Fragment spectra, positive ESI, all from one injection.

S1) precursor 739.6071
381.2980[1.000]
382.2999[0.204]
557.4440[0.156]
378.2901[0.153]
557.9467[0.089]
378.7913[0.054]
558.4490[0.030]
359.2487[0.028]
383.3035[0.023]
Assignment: Ion formula C42H84NaO8+; adduct and structure open. Estimated probability 0.97. tR 10.4 min.
Peak assignments: m/z 557.4440 C32H61O7+ loss of C10H23NaO

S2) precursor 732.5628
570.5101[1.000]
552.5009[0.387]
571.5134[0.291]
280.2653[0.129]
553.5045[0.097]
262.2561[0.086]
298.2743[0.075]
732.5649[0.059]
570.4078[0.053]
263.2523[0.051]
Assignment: C40H78NO10+; most likely C40H77NO10 as [M+H]+. No structure assigned. Class: Sphingolipids. Estimated probability 0.97. tR 11.2 min.
Peak assignments: m/z 280.2653 C18H34NO+ | m/z 298.2743 C18H36NO2+ | m/z 552.5009 C34H66NO4+ loss of C6H12O6 | m/z 570.5101 C34H68NO5+ loss of C6H10O5 | m/z 732.5649 C40H78NO10+ precursor

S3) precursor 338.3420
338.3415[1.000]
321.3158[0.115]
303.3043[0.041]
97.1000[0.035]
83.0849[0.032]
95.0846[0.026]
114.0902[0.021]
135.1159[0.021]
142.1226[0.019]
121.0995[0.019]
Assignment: FA 22:1 amide, C22H43NO, [M+H]+ (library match). Double-bond position and branching are not determined. Belongs to fatty acid amide. tR 11.4 min.
Peak assignments: m/z 83.0849 C6H11+ | m/z 95.0846 C7H11+ | m/z 97.1000 C7H13+ | m/z 114.0902 C6H12NO+ | m/z 135.1159 C10H15+ | m/z 142.1226 C8H16NO+ loss of C14H28 | m/z 303.3043 C22H39+ loss of H2O + NH3 | m/z 321.3158 C22H41O+ loss of NH3 | m/z 338.3415 C22H44NO+ precursor

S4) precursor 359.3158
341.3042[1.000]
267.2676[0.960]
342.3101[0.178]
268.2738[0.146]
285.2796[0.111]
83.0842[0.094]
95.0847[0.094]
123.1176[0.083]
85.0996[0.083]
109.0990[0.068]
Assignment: Ion formula C21H43O4+; adduct and structure open. Class: Glycerolipids. Estimated probability 1.00. tR 10.4 min.
Peak assignments: m/z 83.0842 C6H11+ | m/z 85.0996 C6H13+ | m/z 95.0847 C7H11+ | m/z 123.1176 C9H15+ | m/z 267.2676 C18H35O+ loss of C3H8O3 | m/z 285.2796 C18H37O2+ loss of C3H6O2 | m/z 341.3042 C21H41O3+ loss of H2O

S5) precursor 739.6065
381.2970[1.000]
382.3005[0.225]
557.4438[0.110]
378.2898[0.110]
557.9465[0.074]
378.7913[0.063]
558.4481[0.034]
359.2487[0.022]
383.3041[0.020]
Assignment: Ion formula C42H84NaO8+; adduct and structure open. Estimated probability 0.97. tR 10.4 min.
Peak assignments: m/z 557.4438 C32H61O7+ loss of C10H23NaO

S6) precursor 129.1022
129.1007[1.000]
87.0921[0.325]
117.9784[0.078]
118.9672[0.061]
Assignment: C6H13N2O+; most likely C6H12N2O as [M+H]+. No structure assigned. Estimated probability 0.95. tR 14.6 min.
Structure candidates for C6H12N2O [M+H]+, most likely first: 1-Acetylpiperazine, CC(=O)N1CCNCC1, p=0.13 | other, p=0.87
Peak assignments: m/z 87.0921 C4H11N2+ loss of C2H2O | m/z 129.1007 C6H13N2O+ precursor

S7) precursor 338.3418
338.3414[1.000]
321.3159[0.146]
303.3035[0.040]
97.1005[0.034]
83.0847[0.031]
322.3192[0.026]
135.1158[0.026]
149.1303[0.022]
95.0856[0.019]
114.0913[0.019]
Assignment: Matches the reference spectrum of FA 22:1 amide: C22H43NO, ion [M+H]+. Double-bond position and branching are not determined. tR 11.4 min.
Peak assignments: m/z 83.0847 C6H11+ | m/z 95.0856 C7H11+ | m/z 97.1005 C7H13+ | m/z 114.0913 C6H12NO+ | m/z 135.1158 C10H15+ | m/z 303.3035 C22H39+ loss of H2O + NH3 | m/z 321.3159 C22H41O+ loss of NH3 | m/z 338.3414 C22H44NO+ precursor

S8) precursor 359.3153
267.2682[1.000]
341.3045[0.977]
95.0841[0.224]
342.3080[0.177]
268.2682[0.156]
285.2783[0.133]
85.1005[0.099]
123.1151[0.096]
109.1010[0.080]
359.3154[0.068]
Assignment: Ion formula C21H43O4+; adduct and structure open. Class: Glycerolipids. Estimated probability 1.00. tR 10.4 min.
Peak assignments: m/z 85.1005 C6H13+ | m/z 95.0841 C7H11+ | m/z 109.1010 C8H13+ | m/z 267.2682 C18H35O+ loss of C3H8O3 | m/z 285.2783 C18H37O2+ loss of C3H6O2 | m/z 341.3045 C21H41O3+ loss of H2O | m/z 359.3154 C21H43O4+ precursor

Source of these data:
Sample origin: Citrus sinensis
Mass spectrometer: maXis 4G
Preparation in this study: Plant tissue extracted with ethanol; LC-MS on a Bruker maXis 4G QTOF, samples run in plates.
Health: Survivor
Genotype: rootstock: Swingle
Hlb disease rating: 2
Material: Budwood
Strain: Hamlin
Study: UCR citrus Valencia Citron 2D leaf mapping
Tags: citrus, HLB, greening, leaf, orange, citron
